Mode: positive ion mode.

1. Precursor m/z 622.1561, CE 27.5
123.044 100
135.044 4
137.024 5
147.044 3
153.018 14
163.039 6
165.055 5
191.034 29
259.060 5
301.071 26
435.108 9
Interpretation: Ion C31H28NO13+, likely [M+NH4]+ of C31H24O13; structure open. Likely class: Flavonoids. Estimated probability 0.99.
Peak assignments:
- 123.044: C7H7O2+
- 135.044: C8H7O2+
- 137.024: C7H5O3+
- 153.018: C7H5O4+
- 163.039: C9H7O3+
- 165.055: C9H9O3+
- 191.034: C10H7O4+
- 259.060: C14H11O5+
- 301.071: C16H13O6+
- 435.108: C24H19O8+

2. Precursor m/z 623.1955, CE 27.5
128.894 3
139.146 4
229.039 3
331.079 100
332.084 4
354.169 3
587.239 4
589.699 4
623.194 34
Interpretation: Unknown.

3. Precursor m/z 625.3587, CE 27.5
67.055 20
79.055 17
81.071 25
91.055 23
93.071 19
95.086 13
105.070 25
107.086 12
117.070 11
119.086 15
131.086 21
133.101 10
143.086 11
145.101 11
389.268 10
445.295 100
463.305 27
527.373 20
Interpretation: The ion is C33H53O11+. Estimated probability 0.99.
Peak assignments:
- 67.055: C5H7+
- 79.055: C6H7+
- 81.071: C6H9+
- 91.055: C7H7+
- 93.071: C7H9+
- 95.086: C7H11+
- 105.070: C8H9+
- 107.086: C8H11+
- 117.070: C9H9+
- 119.086: C9H11+
- 131.086: C10H11+
- 133.101: C10H13+
- 143.086: C11H11+
- 145.101: C11H13+
- 389.268: C24H37O4+
- 445.295: C27H41O5+
- 463.305: C27H43O6+

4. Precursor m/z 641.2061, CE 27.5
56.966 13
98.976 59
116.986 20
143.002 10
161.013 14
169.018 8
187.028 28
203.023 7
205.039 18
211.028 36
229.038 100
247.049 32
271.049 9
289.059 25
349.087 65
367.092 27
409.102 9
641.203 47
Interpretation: No confident match or formula.

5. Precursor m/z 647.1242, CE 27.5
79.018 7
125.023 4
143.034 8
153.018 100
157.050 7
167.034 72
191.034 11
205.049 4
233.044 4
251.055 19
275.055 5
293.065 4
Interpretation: Ion formula probably C29H27O17+. Estimated probability 0.83.
Peak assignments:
- 79.018: C5H3O+
- 125.023: C6H5O3+
- 143.034: C6H7O4+
- 153.018: C7H5O4+
- 157.050: C7H9O4+
- 167.034: C8H7O4+
- 191.034: C10H7O4+
- 233.044: C12H9O5+
- 251.055: C12H11O6+
- 275.055: C14H11O6+

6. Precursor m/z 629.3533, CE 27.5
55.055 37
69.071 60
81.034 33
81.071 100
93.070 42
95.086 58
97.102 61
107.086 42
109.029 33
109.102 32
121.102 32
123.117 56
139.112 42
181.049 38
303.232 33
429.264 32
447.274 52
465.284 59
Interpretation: The ion is C32H53O12+. Estimated probability 0.99.
Peak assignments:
- 55.055: C4H7+
- 69.071: C5H9+
- 81.034: C5H5O+
- 81.071: C6H9+
- 93.070: C7H9+
- 95.086: C7H11+
- 97.102: C7H13+
- 107.086: C8H11+
- 109.029: C6H5O2+
- 109.102: C8H13+
- 121.102: C9H13+
- 123.117: C9H15+
- 139.112: C9H15O+
- 181.049: C9H9O4+
- 303.232: C20H31O2+
- 447.274: C26H39O6+
- 465.284: C26H41O7+

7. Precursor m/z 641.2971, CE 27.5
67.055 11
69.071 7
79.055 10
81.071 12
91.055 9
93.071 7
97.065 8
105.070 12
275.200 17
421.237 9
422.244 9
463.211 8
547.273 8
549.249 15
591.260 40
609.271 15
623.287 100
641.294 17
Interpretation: Ion C36H41N4O7+, likely [M+H]+ of C36H40N4O7; structure open. Likely class: Tetrapyrroles and derivatives. Estimated probability 0.98.
Peak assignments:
- 67.055: C5H7+
- 69.071: C5H9+
- 79.055: C6H7+
- 81.071: C6H9+
- 91.055: C7H7+
- 93.071: C7H9+
- 97.065: C6H9O+
- 105.070: C8H9+
- 275.200: C18H27O2+
- 422.244: C25H32N3O3+
- 463.211: C28H31O6+
- 549.249: C33H33N4O4+
- 591.260: C35H35N4O5+
- 609.271: C35H37N4O6+
- 623.287: C36H39N4O6+
- 641.294: C36H41N4O7+ (precursor)

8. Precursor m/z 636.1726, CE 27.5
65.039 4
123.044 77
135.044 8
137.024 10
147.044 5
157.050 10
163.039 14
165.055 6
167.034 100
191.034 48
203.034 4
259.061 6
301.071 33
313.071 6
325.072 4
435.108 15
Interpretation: Ion C32H30NO13+, likely [M+NH4]+ of C32H26O13; structure open. Likely class: Flavonoids. Estimated probability 0.99.
Peak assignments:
- 123.044: C7H7O2+
- 135.044: C8H7O2+
- 137.024: C7H5O3+
- 147.044: C9H7O2+
- 157.050: C7H9O4+
- 163.039: C9H7O3+
- 165.055: C9H9O3+
- 167.034: C8H7O4+
- 191.034: C10H7O4+
- 259.061: C14H11O5+
- 301.071: C16H13O6+
- 313.071: C17H13O6+
- 325.072: C18H13O6+
- 435.108: C24H19O8+

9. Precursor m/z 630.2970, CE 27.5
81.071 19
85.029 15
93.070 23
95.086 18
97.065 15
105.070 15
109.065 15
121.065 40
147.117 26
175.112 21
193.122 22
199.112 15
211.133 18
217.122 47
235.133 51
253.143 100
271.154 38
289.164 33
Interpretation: Ion C26H48NO16+, likely [M+NH4]+ of C26H44O16; structure open. Estimated probability 0.97.
Possible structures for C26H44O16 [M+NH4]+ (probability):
- 17% CC(CC=CCC(C)C(CC(=O)O)OC1OC(CO)C(O)C(O)C1O)C(CC(=O)O)OC1OC(CO)C(O)C(O)C1O
- 83% other
Peak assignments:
- 81.071: C6H9+
- 85.029: C4H5O2+
- 93.070: C7H9+
- 95.086: C7H11+
- 97.065: C6H9O+
- 105.070: C8H9+
- 109.065: C7H9O+
- 121.065: C8H9O+
- 147.117: C11H15+
- 175.112: C12H15O+
- 193.122: C12H17O2+
- 199.112: C14H15O+
- 211.133: C12H19O3+
- 217.122: C14H17O2+
- 235.133: C14H19O3+
- 253.143: C14H21O4+
- 271.154: C14H23O5+
- 289.164: C14H25O6+

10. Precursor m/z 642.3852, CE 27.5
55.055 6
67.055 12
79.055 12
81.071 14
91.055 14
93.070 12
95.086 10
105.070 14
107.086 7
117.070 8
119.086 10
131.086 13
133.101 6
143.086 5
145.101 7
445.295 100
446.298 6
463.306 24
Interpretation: Ion C33H56NO11+, likely [M+NH4]+ of C33H52O11; structure open. Estimated probability 0.93.
Peak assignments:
- 55.055: C4H7+
- 67.055: C5H7+
- 79.055: C6H7+
- 81.071: C6H9+
- 91.055: C7H7+
- 93.070: C7H9+
- 95.086: C7H11+
- 105.070: C8H9+
- 107.086: C8H11+
- 117.070: C9H9+
- 119.086: C9H11+
- 131.086: C10H11+
- 133.101: C10H13+
- 143.086: C11H11+
- 145.101: C11H13+
- 445.295: C27H41O5+
- 463.306: C27H43O6+

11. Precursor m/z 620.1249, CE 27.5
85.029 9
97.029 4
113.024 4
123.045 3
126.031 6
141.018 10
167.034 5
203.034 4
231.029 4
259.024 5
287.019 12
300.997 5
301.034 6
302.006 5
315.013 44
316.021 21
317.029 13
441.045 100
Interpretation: Ion formula probably C27H26NO16+. Estimated probability 0.57.
Peak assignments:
- 85.029: C4H5O2+
- 141.018: C6H5O4+
- 167.034: C8H7O4+
- 203.034: C11H7O4+
- 259.024: C13H7O6+
- 301.034: C15H9O7+
- 316.021: C15H8O8+•
- 317.029: C15H9O8+
- 441.045: C21H13O11+

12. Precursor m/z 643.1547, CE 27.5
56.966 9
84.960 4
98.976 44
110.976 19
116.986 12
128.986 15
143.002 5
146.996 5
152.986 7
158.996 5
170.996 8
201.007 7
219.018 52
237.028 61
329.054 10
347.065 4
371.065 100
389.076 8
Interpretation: Unassigned.

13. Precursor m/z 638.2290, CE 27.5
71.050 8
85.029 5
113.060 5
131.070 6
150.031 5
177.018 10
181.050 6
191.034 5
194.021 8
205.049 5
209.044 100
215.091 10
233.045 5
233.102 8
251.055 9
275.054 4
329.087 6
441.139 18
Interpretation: Ion C26H40NO17+; neutral C26H36O17, RDBE 9; structure open.
Peak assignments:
- 71.050: C4H7O+
- 85.029: C4H5O2+
- 113.060: C6H9O2+
- 131.070: C6H11O3+
- 177.018: C9H5O4+
- 181.050: C9H9O4+
- 191.034: C10H7O4+
- 205.049: C11H9O4+
- 209.044: C10H9O5+
- 215.091: C10H15O5+
- 233.045: C12H9O5+
- 233.102: C10H17O6+
- 251.055: C12H11O6+
- 275.054: C14H11O6+
- 329.087: C14H17O9+
- 441.139: C20H25O11+

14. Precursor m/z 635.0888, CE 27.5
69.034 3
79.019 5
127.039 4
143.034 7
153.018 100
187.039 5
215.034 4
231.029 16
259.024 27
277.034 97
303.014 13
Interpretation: The ion is C27H23O18+. Likely class: Tannins. Estimated probability 1.00.
Peak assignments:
- 79.019: C5H3O+
- 127.039: C6H7O3+
- 143.034: C6H7O4+
- 153.018: C7H5O4+
- 187.039: C11H7O3+
- 231.029: C12H7O5+
- 259.024: C13H7O6+
- 277.034: C13H9O7+

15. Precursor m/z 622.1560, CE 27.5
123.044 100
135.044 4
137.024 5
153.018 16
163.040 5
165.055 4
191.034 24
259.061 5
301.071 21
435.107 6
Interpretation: Ion C31H28NO13+, likely [M+NH4]+ of C31H24O13; structure open. Likely class: Flavonoids. Estimated probability 0.99.
Peak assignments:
- 123.044: C7H7O2+
- 137.024: C7H5O3+
- 153.018: C7H5O4+
- 163.040: C9H7O3+
- 165.055: C9H9O3+
- 191.034: C10H7O4+
- 259.061: C14H11O5+
- 301.071: C16H13O6+
- 435.107: C24H19O8+

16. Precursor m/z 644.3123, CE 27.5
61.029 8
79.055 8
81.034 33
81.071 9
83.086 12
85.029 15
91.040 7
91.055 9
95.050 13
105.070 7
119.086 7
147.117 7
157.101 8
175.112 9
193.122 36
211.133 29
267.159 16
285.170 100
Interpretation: Ion C27H50NO16+, likely [M+NH4]+ of C27H46O16; structure open. Estimated probability 0.99.
Peak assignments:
- 61.029: C2H5O2+
- 79.055: C6H7+
- 81.034: C5H5O+
- 81.071: C6H9+
- 83.086: C6H11+
- 85.029: C4H5O2+
- 91.040: C3H7O3+
- 91.055: C7H7+
- 95.050: C6H7O+
- 105.070: C8H9+
- 119.086: C9H11+
- 147.117: C11H15+
- 157.101: C12H13+
- 175.112: C12H15O+
- 193.122: C12H17O2+
- 211.133: C12H19O3+
- 267.159: C15H23O4+
- 285.170: C15H25O5+

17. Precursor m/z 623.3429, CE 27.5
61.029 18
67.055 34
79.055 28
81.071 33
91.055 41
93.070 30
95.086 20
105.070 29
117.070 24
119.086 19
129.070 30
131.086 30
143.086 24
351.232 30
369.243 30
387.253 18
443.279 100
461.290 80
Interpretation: The ion is C33H51O11+. Estimated probability 0.97.
Peak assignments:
- 61.029: C2H5O2+
- 67.055: C5H7+
- 79.055: C6H7+
- 81.071: C6H9+
- 91.055: C7H7+
- 93.070: C7H9+
- 95.086: C7H11+
- 105.070: C8H9+
- 117.070: C9H9+
- 119.086: C9H11+
- 129.070: C10H9+
- 131.086: C10H11+
- 143.086: C11H11+
- 351.232: C24H31O2+
- 369.243: C24H33O3+
- 387.253: C24H35O4+
- 443.279: C27H39O5+
- 461.290: C27H41O6+

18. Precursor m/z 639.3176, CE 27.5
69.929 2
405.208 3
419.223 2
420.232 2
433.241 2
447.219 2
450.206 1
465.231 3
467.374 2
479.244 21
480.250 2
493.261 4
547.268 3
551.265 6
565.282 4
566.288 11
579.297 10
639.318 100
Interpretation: Ion C37H43N4O6+, likely [M+H]+ of C37H42N4O6; structure open. Likely class: Tetrapyrroles and derivatives. Estimated probability 0.94.
Possible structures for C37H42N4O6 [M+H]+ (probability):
- 19% C=Cc1c(C)c2cc3nc(c(CC(=O)OC)c4nc(cc5[nH]c(cc1[nH]2)c(C)c5CC)C(C)=C4C(=O)OC)C(CCC(=O)OC)C3C
- 81% other
Peak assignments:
- 405.208: C27H25N4+
- 420.232: C30H30NO+
- 447.219: C29H27N4O+
- 450.206: C30H28NO3+
- 465.231: C34H29N2+
- 493.261: C31H33N4O2+
- 547.268: C31H37N3O6+•
- 551.265: C33H35N4O4+
- 565.282: C34H37N4O4+
- 566.288: C34H38N4O4+•
- 579.297: C35H39N4O4+
- 639.318: C37H43N4O6+ (precursor)

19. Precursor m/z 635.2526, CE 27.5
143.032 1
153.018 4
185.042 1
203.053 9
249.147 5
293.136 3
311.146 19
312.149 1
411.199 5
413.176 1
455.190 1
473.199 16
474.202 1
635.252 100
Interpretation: Ion C26H44NaO16+, likely [M+Na]+ of C26H44O16; structure open. Estimated probability 0.93.
Possible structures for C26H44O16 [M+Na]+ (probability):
- 18% CC(CC=CCC(C)C(CC(=O)O)OC1OC(CO)C(O)C(O)C1O)C(CC(=O)O)OC1OC(CO)C(O)C(O)C1O
- 82% other
Peak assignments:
- 143.032: C4H8NaO4+
- 153.018: C7H5O4+
- 185.042: C6H10NaO5+
- 203.053: C6H12NaO6+
- 249.147: C13H22NaO3+
- 293.136: C14H22NaO5+
- 311.146: C14H24NaO6+
- 411.199: C19H32NaO8+
- 473.199: C20H34NaO11+
- 635.252: C26H44NaO16+ (precursor)

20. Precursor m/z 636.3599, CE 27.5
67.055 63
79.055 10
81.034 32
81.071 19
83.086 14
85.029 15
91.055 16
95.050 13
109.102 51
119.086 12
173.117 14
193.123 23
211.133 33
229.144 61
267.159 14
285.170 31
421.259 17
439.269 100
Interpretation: Ion C30H54NO13+, likely [M+NH4]+ of C30H50O13; structure open. Estimated probability 0.99.
Peak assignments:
- 67.055: C5H7+
- 79.055: C6H7+
- 81.034: C5H5O+
- 81.071: C6H9+
- 83.086: C6H11+
- 85.029: C4H5O2+
- 91.055: C7H7+
- 95.050: C6H7O+
- 109.102: C8H13+
- 119.086: C9H11+
- 173.117: C9H17O3+
- 193.123: C12H17O2+
- 211.133: C12H19O3+
- 229.144: C12H21O4+
- 267.159: C15H23O4+
- 285.170: C15H25O5+
- 439.269: C24H39O7+

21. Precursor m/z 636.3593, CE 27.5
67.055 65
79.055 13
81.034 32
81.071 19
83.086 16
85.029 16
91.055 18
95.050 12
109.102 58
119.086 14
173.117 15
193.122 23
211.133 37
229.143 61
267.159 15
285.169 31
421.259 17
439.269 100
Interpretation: Ion C30H54NO13+, likely [M+NH4]+ of C30H50O13; structure open. Estimated probability 0.99.
Peak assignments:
- 67.055: C5H7+
- 79.055: C6H7+
- 81.034: C5H5O+
- 81.071: C6H9+
- 83.086: C6H11+
- 85.029: C4H5O2+
- 91.055: C7H7+
- 95.050: C6H7O+
- 109.102: C8H13+
- 119.086: C9H11+
- 173.117: C9H17O3+
- 193.122: C12H17O2+
- 211.133: C12H19O3+
- 229.143: C12H21O4+
- 267.159: C15H23O4+
- 285.169: C15H25O5+
- 439.269: C24H39O7+

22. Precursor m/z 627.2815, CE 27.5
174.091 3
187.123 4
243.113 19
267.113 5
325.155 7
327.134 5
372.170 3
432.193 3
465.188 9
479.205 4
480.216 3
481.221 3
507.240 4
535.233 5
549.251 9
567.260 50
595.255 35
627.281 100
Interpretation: Ion C35H39N4O7+, likely [M+H]+ of C35H38N4O7; structure open. Likely class: Tetrapyrroles and derivatives. Estimated probability 0.98.
Possible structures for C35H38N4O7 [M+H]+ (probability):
- 11% C=CC1=C(C)C(=CC2=NC(=C3c4[nH]c(Cc5[nH]c(C=O)c(C)c5CC)c(C)c4C(=O)C3C(=O)OC)C(CCC(=O)O)C2C)NC1=O
- 89% other
Peak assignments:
- 174.091: C11H12NO+
- 187.123: C12H15N2+
- 243.113: C14H15N2O2+
- 267.113: C16H15N2O2+
- 325.155: C19H21N2O3+
- 327.134: C18H19N2O4+
- 372.170: C23H22N3O2+
- 432.193: C25H26N3O4+
- 465.188: C25H27N3O6+•
- 480.216: C31H30NO4+
- 481.221: C28H33O7+
- 507.240: C31H31N4O3+
- 535.233: C32H31N4O4+
- 567.260: C33H35N4O5+
- 595.255: C34H35N4O6+
- 627.281: C35H39N4O7+ (precursor)

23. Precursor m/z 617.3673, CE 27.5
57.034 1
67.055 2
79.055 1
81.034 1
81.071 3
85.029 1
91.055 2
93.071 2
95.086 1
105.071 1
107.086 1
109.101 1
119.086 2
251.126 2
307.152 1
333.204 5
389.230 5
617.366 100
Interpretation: Ion C33H54NaO9+, likely [M+Na]+ of C33H54O9; structure open. Estimated probability 0.93.
Peak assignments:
- 57.034: C3H5O+
- 67.055: C5H7+
- 79.055: C6H7+
- 81.034: C5H5O+
- 81.071: C6H9+
- 85.029: C4H5O2+
- 91.055: C7H7+
- 93.071: C7H9+
- 95.086: C7H11+
- 105.071: C8H9+
- 107.086: C8H11+
- 109.101: C8H13+
- 119.086: C9H11+
- 251.126: C12H20NaO4+
- 307.152: C15H24NaO5+
- 333.204: C18H30NaO4+
- 389.230: C21H34NaO5+
- 617.366: C33H54NaO9+ (precursor)

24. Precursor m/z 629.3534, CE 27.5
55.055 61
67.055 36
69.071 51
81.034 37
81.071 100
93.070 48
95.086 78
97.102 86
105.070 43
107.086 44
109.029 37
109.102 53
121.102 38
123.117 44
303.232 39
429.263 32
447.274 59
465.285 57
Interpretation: The ion is C32H53O12+. Estimated probability 0.99.
Peak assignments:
- 55.055: C4H7+
- 67.055: C5H7+
- 69.071: C5H9+
- 81.034: C5H5O+
- 81.071: C6H9+
- 93.070: C7H9+
- 95.086: C7H11+
- 97.102: C7H13+
- 105.070: C8H9+
- 107.086: C8H11+
- 109.029: C6H5O2+
- 109.102: C8H13+
- 121.102: C9H13+
- 123.117: C9H15+
- 303.232: C20H31O2+
- 447.274: C26H39O6+
- 465.285: C26H41O7+

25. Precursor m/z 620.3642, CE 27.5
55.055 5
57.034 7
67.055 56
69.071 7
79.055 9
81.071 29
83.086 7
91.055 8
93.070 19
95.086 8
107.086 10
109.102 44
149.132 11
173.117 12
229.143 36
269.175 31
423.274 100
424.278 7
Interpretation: Ion C30H54NO12+, likely [M+NH4]+ of C30H50O12; structure open. Estimated probability 0.98.
Peak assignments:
- 55.055: C4H7+
- 57.034: C3H5O+
- 67.055: C5H7+
- 69.071: C5H9+
- 79.055: C6H7+
- 81.071: C6H9+
- 83.086: C6H11+
- 91.055: C7H7+
- 93.070: C7H9+
- 95.086: C7H11+
- 107.086: C8H11+
- 109.102: C8H13+
- 149.132: C11H17+
- 173.117: C9H17O3+
- 229.143: C12H21O4+
- 269.175: C15H25O4+
- 423.274: C24H39O6+

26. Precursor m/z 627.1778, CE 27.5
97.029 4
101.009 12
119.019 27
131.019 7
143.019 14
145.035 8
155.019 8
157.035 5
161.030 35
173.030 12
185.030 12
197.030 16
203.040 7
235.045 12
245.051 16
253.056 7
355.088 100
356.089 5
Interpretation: Level 4: C24H25F3N8O9 | [M+H]+.
Peak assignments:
- 155.019: C3H7O7+

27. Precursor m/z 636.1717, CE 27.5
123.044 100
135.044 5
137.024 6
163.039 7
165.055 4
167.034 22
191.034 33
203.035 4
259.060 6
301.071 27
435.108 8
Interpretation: Ion C32H30NO13+, likely [M+NH4]+ of C32H26O13; structure open. Likely class: Flavonoids. Estimated probability 0.99.
Peak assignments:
- 123.044: C7H7O2+
- 135.044: C8H7O2+
- 137.024: C7H5O3+
- 163.039: C9H7O3+
- 165.055: C9H9O3+
- 167.034: C8H7O4+
- 191.034: C10H7O4+
- 259.060: C14H11O5+
- 301.071: C16H13O6+
- 435.108: C24H19O8+

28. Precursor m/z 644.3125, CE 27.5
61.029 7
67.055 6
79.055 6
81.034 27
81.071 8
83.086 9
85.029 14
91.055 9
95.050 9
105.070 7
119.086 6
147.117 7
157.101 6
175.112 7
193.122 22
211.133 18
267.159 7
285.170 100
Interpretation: Ion C27H50NO16+, likely [M+NH4]+ of C27H46O16; structure open. Estimated probability 0.99.
Peak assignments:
- 61.029: C2H5O2+
- 67.055: C5H7+
- 79.055: C6H7+
- 81.034: C5H5O+
- 81.071: C6H9+
- 83.086: C6H11+
- 85.029: C4H5O2+
- 91.055: C7H7+
- 95.050: C6H7O+
- 105.070: C8H9+
- 119.086: C9H11+
- 147.117: C11H15+
- 157.101: C12H13+
- 175.112: C12H15O+
- 193.122: C12H17O2+
- 211.133: C12H19O3+
- 267.159: C15H23O4+
- 285.170: C15H25O5+

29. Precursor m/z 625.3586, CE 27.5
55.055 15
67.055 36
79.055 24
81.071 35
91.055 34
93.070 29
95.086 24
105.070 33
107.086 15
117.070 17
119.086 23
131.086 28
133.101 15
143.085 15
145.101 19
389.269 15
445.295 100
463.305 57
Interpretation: The ion is C33H53O11+. Estimated probability 0.99.
Peak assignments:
- 55.055: C4H7+
- 67.055: C5H7+
- 79.055: C6H7+
- 81.071: C6H9+
- 91.055: C7H7+
- 93.070: C7H9+
- 95.086: C7H11+
- 105.070: C8H9+
- 107.086: C8H11+
- 117.070: C9H9+
- 119.086: C9H11+
- 131.086: C10H11+
- 133.101: C10H13+
- 143.085: C11H11+
- 145.101: C11H13+
- 389.269: C24H37O4+
- 445.295: C27H41O5+
- 463.305: C27H43O6+

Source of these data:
Source given for the study: Bergenia purpurascens
Instrument: Q Exactive
Dataset: Reference metabolome of Bergenia purpurascens, several tissues, redundant spectra removed
